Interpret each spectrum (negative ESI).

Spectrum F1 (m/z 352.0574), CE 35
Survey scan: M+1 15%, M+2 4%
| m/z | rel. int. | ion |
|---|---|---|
| 215.0093 | 100 | C8H5F2N2OS- from *Sc1nc2ccc(OC(F)F)cc2[nH]1 |
| 352.0570 | 39 | C15H12F2N3O3S- precursor |
| 214.0015 | 35 | C8H4F2N2OS-• |
| 147.0019 | 18 |  |
| 195.0030 | 9 | C8H4FN2OS- |
| 303.0459 | 8 |  |
| 174.9967 | 7 |  |
ID: Putatively 4'-O-Demethyl pantoprazole sulfide (C15H13F2N3O3S, [M-H]-): COc1c(CSc2nc3ccc(OC(F)F)cc3[nH]2)[nH]ccc1=O. RT 503 s.

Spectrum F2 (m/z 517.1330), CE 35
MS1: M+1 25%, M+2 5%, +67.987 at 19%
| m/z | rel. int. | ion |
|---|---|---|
| 341.1001 | 100 | C17H18NaO6- |
| 245.0815 | 13 | C14H13O4- |
ID: Ion C23H26NaO12-, likely [M+Na-2H]- of C23H28O12; structure open. Another ion of the same compound would help confirm this. (p = 0.93). RT 508 s.

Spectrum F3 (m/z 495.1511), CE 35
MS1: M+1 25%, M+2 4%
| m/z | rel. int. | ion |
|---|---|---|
| 319.1184 | 100 | C17H19O6- |
| 113.0241 | 31 | C5H5O3- |
| 275.1286 | 17 | C16H19O4- |
| 85.0292 | 16 | C4H5O2- |
| 191.0346 | 15 | C10H7O4- |
| 175.0245 | 12 | C6H7O6- |
| 71.0135 | 10 | C3H3O2- |
| 287.0921 | 9 | C16H15O5- |
| 192.0426 | 7 |  |
| 95.0135 | 7 | C5H3O2- |
ID: Ion C23H27O12-, likely [M-H]- of C23H28O12; structure open. Class: Organooxygen compounds. (p = 1.00). RT 509 s.
Structure candidates for C23H28O12 [M-H]-, most likely first: mycophenolic acid glucuronide, COc1c(C)c2c(c(OC3OC(C(=O)O)C(O)C(O)C3O)c1CC=C(C)CCC(=O)O)C(=O)OC2 30% | mycophenolic acid acyl glucuronide, COc1c(C)c2c(c(O)c1CC=C(C)CCC(=O)OC1OC(C(=O)O)C(O)C(O)C1O)C(=O)OC2 23% | none of these 47%

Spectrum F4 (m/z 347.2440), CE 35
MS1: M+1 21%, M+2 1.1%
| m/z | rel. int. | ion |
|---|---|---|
| 347.2433 | 100 | C18H35O6- precursor |
| 201.1133 | 14 | C10H17O4- |
| 139.1126 | 9 | C9H15O- |
| 171.1024 | 9 | C9H15O3- |
| 215.1286 | 8 | C11H19O4- |
| 329.2315 | 8 |  |
| 211.1338 | 7 |  |
| 99.0812 | 6 | C6H11O- |
| 185.8364 | 6 |  |
| 314.3754 | 6 |  |
ID: Ion C18H35O6-, likely [M-H]- of C18H36O6; structure open. Class: Fatty Acyls. (p = 0.95). RT 550 s.
Structure candidates for C18H36O6 [M-H]-, most likely first: 9,10,12,13-Tetrahydroxyoctadecanoic acid, CCCCCC(O)C(O)CC(O)C(O)CCCCCCCC(=O)O 50% | none of these 50%

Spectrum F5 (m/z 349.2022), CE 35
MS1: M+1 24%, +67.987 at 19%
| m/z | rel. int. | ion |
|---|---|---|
| 113.0968 | 100 | C7H13O- |
| 331.1907 | 56 | C20H27O4- (loss of H2O) |
| 207.1027 | 51 | C12H15O3- |
| 235.0975 | 46 | C13H15O4- |
| 109.0655 | 44 | C7H9O- |
| 59.0136 | 38 | C2H3O2- |
| 161.0965 | 29 | C11H13O- |
| 199.2249 | 26 |  |
| 173.0973 | 25 | C12H13O- |
| 57.0343 | 25 | C3H5O- |
ID: Ion C20H29O5-, likely [M-H]- of C20H30O5; structure open. Class: Fatty Acyls. (p = 0.99). RT 558 s.
Structure candidates for C20H30O5 [M-H]-, most likely first: 15-dehydro-prostaglandin I2, CCCCCC(=O)C=CC1C(O)CC2OC(=CCCCC(=O)O)CC21 38% | CCCCCC(=O)C=CC1=C(CCCC(O)CCC(=O)O)CCC1=O 12% | CCCCCC(O)C=CC1C(CC=CCCCC(=O)O)C(=O)C2OC21 3% | none of these 47%

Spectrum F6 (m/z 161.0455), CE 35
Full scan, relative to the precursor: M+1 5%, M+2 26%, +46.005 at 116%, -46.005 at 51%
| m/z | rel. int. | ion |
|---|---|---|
| 73.0293 | 100 | C3H5O2- (loss of C3H4O3) |
| 59.0136 | 48 | C2H3O2- |
| 128.8450 | 37 |  |
| 52.9975 | 36 |  |
| 64.9481 | 36 |  |
| 66.0476 | 35 |  |
| 71.0136 | 35 | C3H3O2- (loss of C3H6O3) |
| 87.0209 | 34 |  |
ID: The ion is C6H9O5-. (p = 0.97). RT 561 s.

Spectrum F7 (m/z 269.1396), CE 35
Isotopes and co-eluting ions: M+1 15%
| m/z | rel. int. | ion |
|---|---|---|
| 72.9928 | 100 | C2HO3- |
| 195.1387 | 5 | C12H19O2- (loss of C2H2O3) |
| 107.0374 | 4 |  |
| 193.0737 | 4 |  |
ID: The ion is C14H21O5-. (p = 0.95). RT 565 s.

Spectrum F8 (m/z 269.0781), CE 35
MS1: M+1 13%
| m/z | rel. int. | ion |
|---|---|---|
| 269.0774 | 100 | C11H13N2O6- precursor |
| 72.9927 | 59 | C2HO3- |
| 223.0722 | 15 | C10H11N2O4- (loss of CH2O2) |
| 134.0611 | 13 | C8H8NO- |
| 107.0373 | 12 | C6H5NO-• |
| 65.9983 | 9 | C3NO- |
| 150.9419 | 9 |  |
| 64.9391 | 9 |  |
| 195.8584 | 8 |  |
| 81.0823 | 8 |  |
ID: The ion is C11H13N2O6-. (p = 0.98). RT 570 s.

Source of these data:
Source: Homo sapiens
Instrument: Thermo Fusion Tribrid Orbitrap
Treatment: none (non-IBD control)
Material: colon biopsy
Clinical group: non-IBD control
Sample: chromatography: Reversed phase; ACQUITY UPLC CSH C18 (100 x 1 mm, 1.7 um); factor: Control
Dataset: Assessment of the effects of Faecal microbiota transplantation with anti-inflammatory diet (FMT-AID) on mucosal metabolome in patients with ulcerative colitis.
